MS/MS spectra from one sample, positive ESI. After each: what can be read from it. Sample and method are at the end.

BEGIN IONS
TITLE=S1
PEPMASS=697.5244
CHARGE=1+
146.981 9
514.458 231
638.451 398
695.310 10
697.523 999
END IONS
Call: Lipid SM 32:1;O2 (C37H75N2O6P, [M+Na]+); chains and positions are not fixed. Observed at 5.1 min.
Fragment ions: 514.458 C32H61NNaO2+; 638.451 C34H66NNaO6P+; 697.523 precursor

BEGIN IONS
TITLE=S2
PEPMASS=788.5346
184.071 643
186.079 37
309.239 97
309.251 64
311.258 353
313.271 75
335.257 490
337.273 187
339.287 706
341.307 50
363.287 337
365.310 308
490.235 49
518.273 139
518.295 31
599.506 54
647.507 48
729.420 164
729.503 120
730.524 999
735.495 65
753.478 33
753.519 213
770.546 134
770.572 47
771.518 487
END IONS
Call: Not annotated. Observed at 5.1 min.

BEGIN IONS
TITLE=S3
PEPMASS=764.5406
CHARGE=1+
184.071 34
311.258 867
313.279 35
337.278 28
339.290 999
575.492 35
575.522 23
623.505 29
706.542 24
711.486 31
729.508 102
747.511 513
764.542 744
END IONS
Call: Tentative composition C40H79NO10P+. Observed at 5.1 min.
Fragment ions: 311.258 C19H35O3+; 339.290 C21H39O3+; 729.508 C40H74O9P+; 764.542 precursor

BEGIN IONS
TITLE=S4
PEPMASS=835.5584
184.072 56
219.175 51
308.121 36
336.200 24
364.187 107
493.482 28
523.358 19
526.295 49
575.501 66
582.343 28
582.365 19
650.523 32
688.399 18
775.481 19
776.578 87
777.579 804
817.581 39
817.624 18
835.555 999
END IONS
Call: Unassigned. Observed at 5.2 min.

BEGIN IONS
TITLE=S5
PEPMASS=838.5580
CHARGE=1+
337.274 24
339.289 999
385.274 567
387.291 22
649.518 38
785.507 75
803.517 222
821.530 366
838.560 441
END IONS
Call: Tentative composition C46H81NO10P+. Observed at 5.2 min.
Fragment ions: 339.289 C21H39O3+; 385.274 C25H37O3+; 785.507 C46H74O8P+; 803.517 C46H76O9P+; 821.530 C46H78O10P+; 838.560 precursor

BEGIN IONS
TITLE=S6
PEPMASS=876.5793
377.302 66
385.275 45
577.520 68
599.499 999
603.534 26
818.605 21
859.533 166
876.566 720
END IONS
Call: Not annotated. Observed at 5.2 min.

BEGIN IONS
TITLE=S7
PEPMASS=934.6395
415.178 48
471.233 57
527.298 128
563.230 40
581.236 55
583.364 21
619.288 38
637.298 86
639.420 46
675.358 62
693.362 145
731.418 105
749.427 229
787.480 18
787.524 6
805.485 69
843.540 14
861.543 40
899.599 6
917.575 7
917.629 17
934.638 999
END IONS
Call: Unassigned. Observed at 5.2 min.

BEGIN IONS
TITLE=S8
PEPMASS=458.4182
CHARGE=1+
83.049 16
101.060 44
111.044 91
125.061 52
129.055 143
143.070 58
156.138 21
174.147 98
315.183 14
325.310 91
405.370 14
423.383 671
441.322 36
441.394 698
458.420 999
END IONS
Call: Tentative composition C27H56NO4+. Observed at 5.2 min.
Fragment ions: 101.060 C5H9O2+; 111.044 C6H7O2+; 129.055 C6H9O3+; 143.070 C7H11O3+; 325.310 C21H41O2+; 423.383 C27H51O3+; 441.394 C27H53O4+; 458.420 precursor

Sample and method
Species: Homo sapiens
Study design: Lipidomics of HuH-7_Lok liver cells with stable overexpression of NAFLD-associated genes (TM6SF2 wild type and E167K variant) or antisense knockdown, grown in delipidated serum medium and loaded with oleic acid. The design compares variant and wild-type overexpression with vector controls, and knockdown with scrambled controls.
Genotype: empty vector
Material: cells
Medium: delipidated serum DMEM
Treatment: BSA-oleic acid
Strain: HuH-7_Lok
Method: positive mode QTOF
Time: 24 hours
Dose: 200 uM
Study: Metabolomics Workbench ST000680 - GNPS - Functional genomics study on Non Alcoholic fatty liver disease (NAFLD) - part III
MassIVE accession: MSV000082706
